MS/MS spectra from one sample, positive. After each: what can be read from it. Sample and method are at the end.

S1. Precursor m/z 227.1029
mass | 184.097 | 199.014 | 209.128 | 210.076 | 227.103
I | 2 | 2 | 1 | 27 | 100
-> The ion is C10H15N2O4+. (p = 0.99). CE 15.
Peak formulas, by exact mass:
- 184.097 = C9H14NO3+ loss of HNCO
- 210.076 = C10H12NO4+ loss of NH3
- 227.103 = C10H15N2O4+ (precursor)
Chance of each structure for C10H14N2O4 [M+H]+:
- Porphobilinogen, NCc1[nH]cc(CCC(=O)O)c1CC(=O)O (0.19)
- 5-amino-2-(furan-2-ylmethylamino)-5-oxopentanoic acid, NC(=O)CCC(NCc1ccco1)C(=O)O (0.04)
- other (0.77)

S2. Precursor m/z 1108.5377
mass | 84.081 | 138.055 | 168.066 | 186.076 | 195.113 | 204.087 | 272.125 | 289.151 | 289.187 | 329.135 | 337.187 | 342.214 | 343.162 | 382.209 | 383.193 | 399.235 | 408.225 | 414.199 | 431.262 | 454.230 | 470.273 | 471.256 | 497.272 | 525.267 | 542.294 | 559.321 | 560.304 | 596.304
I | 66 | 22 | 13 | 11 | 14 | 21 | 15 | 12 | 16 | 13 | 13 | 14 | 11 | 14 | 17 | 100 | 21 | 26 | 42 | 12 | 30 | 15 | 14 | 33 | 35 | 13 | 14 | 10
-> Neutral formula C45H77N11O21 ([M+H]+); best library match (NAG)(NAM)-AqKAA[3-NH2-AA], SMILES CC(=O)NC1C(OC2C(CO)OC(O)C(NC(C)=O)C2OC(C)C(=O)NC(C)C(=O)NC(CCC(=O)NC(CCCCNC(=O)C(C)NC(=O)C(C)N)C(=O)NC(C)C(=O)NC(C)C(=O)O)C(N)=O)OC(CO)C(O)C1O. (Organic acids and derivatives / Carboxylic acids and derivatives). CE 25.
Peak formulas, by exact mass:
- 138.055 = C7H8NO2+
- 168.066 = C8H10NO3+
- 186.076 = C8H12NO4+
- 195.113 = C10H15N2O2+
- 204.087 = C8H14NO5+ HexNAc oxonium
- 272.125 = C11H18N3O5+
- 289.151 = C11H21N4O5+
- 289.187 = C12H25N4O4+
- 329.135 = C14H21N2O7+
- 337.187 = C16H25N4O4+
- 343.162 = C14H23N4O6+
- 382.209 = C17H28N5O5+

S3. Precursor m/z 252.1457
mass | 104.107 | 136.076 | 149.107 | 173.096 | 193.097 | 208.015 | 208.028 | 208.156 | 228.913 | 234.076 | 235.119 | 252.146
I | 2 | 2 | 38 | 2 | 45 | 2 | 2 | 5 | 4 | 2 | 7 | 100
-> Likely formula C11H17N5O2 ([M+H]+, ion C11H18N5O2+). (p = 0.75). CE 20.
Peak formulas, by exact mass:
- 104.107 = C5H14NO+
- 136.076 = C8H10NO+
- 149.107 = C9H13N2+
- 193.097 = C10H13N2O2+ loss of CH5N3
- 208.156 = C10H18N5+ loss of CO2
- 235.119 = C11H15N4O2+ loss of NH3
- 252.146 = C11H18N5O2+ (precursor)

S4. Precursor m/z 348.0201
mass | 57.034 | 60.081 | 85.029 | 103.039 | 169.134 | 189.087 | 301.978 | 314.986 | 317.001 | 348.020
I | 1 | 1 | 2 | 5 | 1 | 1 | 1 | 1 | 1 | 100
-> The ion is C11H11N5NaO3S2+. Another ion of the same compound would help confirm this. (p = 0.93). CE 25.
Peak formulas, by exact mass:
- 57.034 = C3H5O+
- 85.029 = C4H5O2+
- 103.039 = C4H7O3+
- 301.978 = C9H5N5NaO2S2+ loss of C2H6O
- 317.001 = C10H8N5NaO2S2+•
- 348.020 = C11H11N5NaO3S2+ (precursor)

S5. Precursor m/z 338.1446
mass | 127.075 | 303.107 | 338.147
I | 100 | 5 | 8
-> Likely formula C13H20O9 ([M+NH4]+, ion C13H24NO9+). (p = 0.93). CE 10.
Peak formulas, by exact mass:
- 127.075 = C7H11O2+
- 303.107 = C13H19O8+ loss of H2O + NH3
- 338.147 = C13H24NO9+ (precursor)

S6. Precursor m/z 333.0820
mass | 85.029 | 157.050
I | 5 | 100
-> Likely formula C13H16O10 ([M+H]+, ion C13H17O10+). (p = 0.89). CE 60.
Peak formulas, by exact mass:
- 85.029 = C4H5O2+
- 157.050 = C7H9O4+

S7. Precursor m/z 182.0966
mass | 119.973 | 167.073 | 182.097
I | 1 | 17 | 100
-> Likely formula C13H11N ([M+H]+, ion C13H12N+). (p = 0.97). CE 20.
Peak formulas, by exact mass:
- 167.073 = C12H9N+•
- 182.097 = C13H12N+ (precursor)
Chance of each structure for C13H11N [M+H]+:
- 3-Methylcarbazole, Cc1ccc2[nH]c3ccccc3c2c1 (0.13)
- 2-Methyl-9H-carbazole, Cc1ccc2c(c1)[nH]c1ccccc12 (0.03)
- other (0.84)

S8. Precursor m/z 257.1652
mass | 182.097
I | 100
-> Likely formula C16H20N2O ([M+H]+, ion C16H21N2O+). (p = 0.89). CE 15.
Peak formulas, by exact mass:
- 182.097 = C13H12N+ loss of C3H9NO
Chance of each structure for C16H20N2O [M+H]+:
- N-methyl-2-(1-phenyl-1-pyridin-2-ylethoxy)ethanamine, CNCCOC(C)(c1ccccc1)c1ccccn1 (0.13)
- CNCCOC(C)(c1ccccc1)c1ccncc1 (in silico) (0.04)
- other (0.83)

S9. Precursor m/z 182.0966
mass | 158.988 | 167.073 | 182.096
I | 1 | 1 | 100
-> Likely formula C13H11N ([M+H]+, ion C13H12N+). (p = 0.96). CE 10.
Peak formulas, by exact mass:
- 167.073 = C12H9N+•
- 182.096 = C13H12N+ (precursor)

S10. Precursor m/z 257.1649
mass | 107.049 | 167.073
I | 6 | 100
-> Best ion formula, uncertain: C16H21N2O+. (p = 0.65). CE 60.
Peak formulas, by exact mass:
- 107.049 = C7H7O+
- 167.073 = C12H9N+•
Chance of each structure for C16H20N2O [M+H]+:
- Pheniramine-N-oxide, C[N+](C)([O-])CCC(c1ccccc1)c1ccccn1 (0.23)
- other (0.77)

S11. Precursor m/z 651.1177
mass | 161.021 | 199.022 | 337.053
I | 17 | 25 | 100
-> The ion is C26H28NaO18+. (p = 0.99). CE 25.
Peak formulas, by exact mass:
- 161.021 = C7H6NaO3+
- 199.022 = C6H8NaO6+
- 337.053 = C13H14NaO9+

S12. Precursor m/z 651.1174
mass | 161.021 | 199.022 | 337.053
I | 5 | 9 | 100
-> The ion is C26H28NaO18+. Class: Organooxygen compounds. (p = 0.99). CE 20.
Peak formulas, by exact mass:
- 161.021 = C7H6NaO3+
- 199.022 = C6H8NaO6+
- 337.053 = C13H14NaO9+

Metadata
Species named by the depositors: Homo sapiens
Data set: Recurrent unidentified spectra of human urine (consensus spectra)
